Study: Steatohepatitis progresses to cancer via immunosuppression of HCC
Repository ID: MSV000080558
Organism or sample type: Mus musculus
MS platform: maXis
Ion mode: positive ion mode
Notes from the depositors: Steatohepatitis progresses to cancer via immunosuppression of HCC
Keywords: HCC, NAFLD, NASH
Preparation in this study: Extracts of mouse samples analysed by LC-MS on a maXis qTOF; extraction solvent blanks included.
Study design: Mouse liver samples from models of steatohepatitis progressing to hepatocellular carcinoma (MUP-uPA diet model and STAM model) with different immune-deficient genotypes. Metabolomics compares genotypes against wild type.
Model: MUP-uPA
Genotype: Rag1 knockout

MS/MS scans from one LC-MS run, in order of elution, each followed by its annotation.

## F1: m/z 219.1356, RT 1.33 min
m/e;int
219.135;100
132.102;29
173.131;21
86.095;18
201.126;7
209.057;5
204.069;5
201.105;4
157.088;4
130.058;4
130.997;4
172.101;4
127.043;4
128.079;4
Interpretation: C9H19N2O4+; most likely C9H18N2O4 as [M+H]+. No structure assigned. Likely class: Carboxylic acids and derivatives. (p = 0.92).
Candidates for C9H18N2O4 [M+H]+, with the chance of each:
- Serylleucine, CC(C)CC(NC(=O)C(N)CO)C(=O)O: 0.45
- CC(C)CC(NC(=O)C(O)CN)C(=O)O: 0.07
- Ser-Ile, CCC(C)C(NC(=O)C(N)CO)C(=O)O: 0.06
- not listed: 0.42

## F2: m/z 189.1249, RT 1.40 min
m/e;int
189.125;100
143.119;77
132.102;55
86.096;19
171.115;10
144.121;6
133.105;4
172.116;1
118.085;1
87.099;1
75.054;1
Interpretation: Composition C8H17N2O3+; not identified further. Likely class: Carboxylic acids and derivatives. (p = 1.00)

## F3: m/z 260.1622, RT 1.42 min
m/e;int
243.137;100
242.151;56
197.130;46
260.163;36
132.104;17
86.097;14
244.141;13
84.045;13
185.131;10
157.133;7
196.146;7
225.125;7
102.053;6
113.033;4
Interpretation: C11H22N3O4+; most likely C11H21N3O4 as [M+H]+. No structure assigned. Likely class: Carboxylic acids and derivatives. (p = 0.94).
Candidates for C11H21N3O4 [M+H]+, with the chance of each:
- Gln-Ile, CCC(C)C(NC(=O)C(N)CCC(N)=O)C(=O)O: 0.10
- Gln-Leu, CC(C)CC(NC(=O)C(N)CCC(N)=O)C(=O)O: 0.06
- not listed: 0.84

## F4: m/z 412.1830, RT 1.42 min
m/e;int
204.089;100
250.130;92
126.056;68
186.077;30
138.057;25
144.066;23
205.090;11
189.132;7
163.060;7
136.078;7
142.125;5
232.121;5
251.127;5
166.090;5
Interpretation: C16H30NO11+; most likely C16H29NO11 as [M+H]+. No structure assigned. (p = 0.96).
Candidates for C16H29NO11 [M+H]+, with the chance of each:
- CCOC1OC(CO)C(O)C(OC2OC(CO)C(O)C(O)C2O)C1NC(C)=O (in silico): 0.16
- CCOC1OC(CO)C(O)C(OC2OC(CO)C(O)C(O)C2NC(C)=O)C1O: 0.03
- not listed: 0.81

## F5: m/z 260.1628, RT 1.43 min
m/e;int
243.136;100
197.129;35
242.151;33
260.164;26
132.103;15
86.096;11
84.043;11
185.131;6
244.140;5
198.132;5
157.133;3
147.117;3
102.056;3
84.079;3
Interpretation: C11H22N3O4+; most likely C11H21N3O4 as [M+H]+. No structure assigned. Likely class: Carboxylic acids and derivatives. (p = 0.94).
Candidates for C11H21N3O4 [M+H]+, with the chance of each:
- Gln-Ile, CCC(C)C(NC(=O)C(N)CCC(N)=O)C(=O)O: 0.10
- Gln-Leu, CC(C)CC(NC(=O)C(N)CCC(N)=O)C(=O)O: 0.06
- not listed: 0.84

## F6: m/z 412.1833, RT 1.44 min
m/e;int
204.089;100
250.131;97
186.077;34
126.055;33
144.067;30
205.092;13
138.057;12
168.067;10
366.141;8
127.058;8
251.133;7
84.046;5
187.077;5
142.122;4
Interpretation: C16H30NO11+; most likely C16H29NO11 as [M+H]+. No structure assigned. Likely class: Organooxygen compounds. (p = 0.98).
Candidates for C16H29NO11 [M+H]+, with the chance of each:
- CCOC1OC(CO)C(O)C(OC2OC(CO)C(O)C(O)C2O)C1NC(C)=O (in silico): 0.16
- CCOC1OC(CO)C(O)C(OC2OC(CO)C(O)C(O)C2NC(C)=O)C1O: 0.03
- not listed: 0.81

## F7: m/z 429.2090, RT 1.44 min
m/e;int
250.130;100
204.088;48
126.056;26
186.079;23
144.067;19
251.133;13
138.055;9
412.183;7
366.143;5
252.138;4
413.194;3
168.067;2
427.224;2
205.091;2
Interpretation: C16H33N2O11+; most likely C16H29NO11 as [M+NH4]+. No structure assigned. (p = 0.95).
Candidates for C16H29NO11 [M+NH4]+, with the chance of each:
- CCOC1OC(CO)C(O)C(OC2OC(CO)C(O)C(O)C2O)C1NC(C)=O (in silico): 0.19
- not listed: 0.81

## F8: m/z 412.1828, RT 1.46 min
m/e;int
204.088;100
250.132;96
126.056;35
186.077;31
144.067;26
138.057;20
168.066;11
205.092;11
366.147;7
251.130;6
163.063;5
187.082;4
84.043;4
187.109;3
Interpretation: C16H30NO11+; most likely C16H29NO11 as [M+H]+. No structure assigned. (p = 0.98).
Candidates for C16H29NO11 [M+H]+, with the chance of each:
- CCOC1OC(CO)C(O)C(OC2OC(CO)C(O)C(O)C2O)C1NC(C)=O (in silico): 0.16
- CCOC1OC(CO)C(O)C(OC2OC(CO)C(O)C(O)C2NC(C)=O)C1O: 0.03
- not listed: 0.81

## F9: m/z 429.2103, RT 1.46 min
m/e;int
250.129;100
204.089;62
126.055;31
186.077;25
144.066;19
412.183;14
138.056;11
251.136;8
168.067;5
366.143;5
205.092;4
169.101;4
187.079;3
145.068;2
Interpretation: C16H33N2O11+; most likely C16H29NO11 as [M+NH4]+. No structure assigned. Likely class: Organooxygen compounds. (p = 0.96).
Candidates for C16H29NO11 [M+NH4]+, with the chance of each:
- CCOC1OC(CO)C(O)C(OC2OC(CO)C(O)C(O)C2O)C1NC(C)=O (in silico): 0.19
- not listed: 0.81

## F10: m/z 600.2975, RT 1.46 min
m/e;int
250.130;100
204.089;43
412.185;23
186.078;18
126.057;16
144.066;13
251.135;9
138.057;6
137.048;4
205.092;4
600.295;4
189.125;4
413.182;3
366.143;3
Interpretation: Not annotated.

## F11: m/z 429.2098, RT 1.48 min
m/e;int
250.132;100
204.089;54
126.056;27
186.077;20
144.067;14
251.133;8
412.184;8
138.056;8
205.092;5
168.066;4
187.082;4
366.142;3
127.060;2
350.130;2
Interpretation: C16H33N2O11+; most likely C16H29NO11 as [M+NH4]+. No structure assigned. Likely class: Organooxygen compounds. (p = 0.97).
Candidates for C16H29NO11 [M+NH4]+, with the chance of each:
- CCOC1OC(CO)C(O)C(OC2OC(CO)C(O)C(O)C2O)C1NC(C)=O (in silico): 0.19
- not listed: 0.81

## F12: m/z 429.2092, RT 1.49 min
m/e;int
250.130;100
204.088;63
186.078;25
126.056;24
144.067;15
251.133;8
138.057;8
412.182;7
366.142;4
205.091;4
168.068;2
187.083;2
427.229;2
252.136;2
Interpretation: C16H33N2O11+; most likely C16H29NO11 as [M+NH4]+. No structure assigned. Likely class: Organooxygen compounds. (p = 0.97).
Candidates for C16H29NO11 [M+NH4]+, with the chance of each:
- CCOC1OC(CO)C(O)C(OC2OC(CO)C(O)C(O)C2O)C1NC(C)=O (in silico): 0.19
- not listed: 0.81

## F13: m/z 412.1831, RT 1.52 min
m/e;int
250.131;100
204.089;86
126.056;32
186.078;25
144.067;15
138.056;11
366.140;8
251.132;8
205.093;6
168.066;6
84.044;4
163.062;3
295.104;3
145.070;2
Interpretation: C16H30NO11+; most likely C16H29NO11 as [M+H]+. No structure assigned. (p = 0.99).
Candidates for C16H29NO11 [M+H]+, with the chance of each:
- CCOC1OC(CO)C(O)C(OC2OC(CO)C(O)C(O)C2O)C1NC(C)=O (in silico): 0.16
- CCOC1OC(CO)C(O)C(OC2OC(CO)C(O)C(O)C2NC(C)=O)C1O: 0.03
- not listed: 0.81

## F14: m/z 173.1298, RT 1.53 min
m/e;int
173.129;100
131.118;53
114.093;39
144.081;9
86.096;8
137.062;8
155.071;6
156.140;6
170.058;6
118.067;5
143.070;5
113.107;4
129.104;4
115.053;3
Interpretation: C8H17N2O2+; most likely C8H16N2O2 as [M+H]+. No structure assigned. (p = 0.90)

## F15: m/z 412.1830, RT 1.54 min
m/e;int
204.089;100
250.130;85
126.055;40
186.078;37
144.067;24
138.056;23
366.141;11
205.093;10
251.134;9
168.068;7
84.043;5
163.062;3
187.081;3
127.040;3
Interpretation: C16H30NO11+; most likely C16H29NO11 as [M+H]+. No structure assigned. Likely class: Organooxygen compounds. (p = 0.99).
Candidates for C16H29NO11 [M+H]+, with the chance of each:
- CCOC1OC(CO)C(O)C(OC2OC(CO)C(O)C(O)C2O)C1NC(C)=O (in silico): 0.16
- CCOC1OC(CO)C(O)C(OC2OC(CO)C(O)C(O)C2NC(C)=O)C1O: 0.03
- not listed: 0.81

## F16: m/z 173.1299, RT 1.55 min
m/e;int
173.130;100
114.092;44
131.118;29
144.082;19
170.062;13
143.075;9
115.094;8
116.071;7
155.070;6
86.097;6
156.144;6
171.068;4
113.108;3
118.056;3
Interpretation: C8H17N2O2+; most likely C8H16N2O2 as [M+H]+. No structure assigned. (p = 0.91)

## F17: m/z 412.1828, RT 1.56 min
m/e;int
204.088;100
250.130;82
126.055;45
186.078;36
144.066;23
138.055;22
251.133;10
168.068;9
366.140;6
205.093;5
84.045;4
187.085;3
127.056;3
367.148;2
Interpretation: C16H30NO11+; most likely C16H29NO11 as [M+H]+. No structure assigned. Likely class: Organooxygen compounds. (p = 0.99).
Candidates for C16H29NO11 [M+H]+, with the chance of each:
- CCOC1OC(CO)C(O)C(OC2OC(CO)C(O)C(O)C2O)C1NC(C)=O (in silico): 0.16
- CCOC1OC(CO)C(O)C(OC2OC(CO)C(O)C(O)C2NC(C)=O)C1O: 0.03
- not listed: 0.81

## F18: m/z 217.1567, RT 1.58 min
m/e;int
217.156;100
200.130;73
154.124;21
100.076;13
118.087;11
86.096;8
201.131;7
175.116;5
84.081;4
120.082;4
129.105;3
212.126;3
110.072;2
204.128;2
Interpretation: C10H21N2O3+; most likely C10H20N2O3 as [M+H]+. No structure assigned. Likely class: Carboxylic acids and derivatives. (p = 0.97).
Candidates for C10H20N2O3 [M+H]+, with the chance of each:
- 2-(5-aminopentanoylamino)-3-methylbutanoic acid, CC(C)C(NC(=O)CCCCN)C(=O)O: 0.34
- not listed: 0.66

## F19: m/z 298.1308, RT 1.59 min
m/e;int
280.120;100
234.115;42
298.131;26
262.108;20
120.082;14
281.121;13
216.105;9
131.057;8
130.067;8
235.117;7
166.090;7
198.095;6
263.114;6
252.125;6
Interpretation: C14H20NO6+; most likely C14H19NO6 as [M+H]+. No structure assigned. Likely class: Carboxylic acids and derivatives. (p = 0.95).
Candidates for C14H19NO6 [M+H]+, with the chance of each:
- O=C(O)C(Cc1ccccc1)NCC1(O)OCC(O)C1O: 0.24
- O=C(O)C(Cc1ccccc1)NCC(=O)C(O)C(O)CO: 0.19
- not listed: 0.57

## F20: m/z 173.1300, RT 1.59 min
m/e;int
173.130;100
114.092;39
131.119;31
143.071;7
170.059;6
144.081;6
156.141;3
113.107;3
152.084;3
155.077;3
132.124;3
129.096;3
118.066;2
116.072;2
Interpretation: C8H17N2O2+; most likely C8H16N2O2 as [M+H]+. No structure assigned. (p = 0.96)
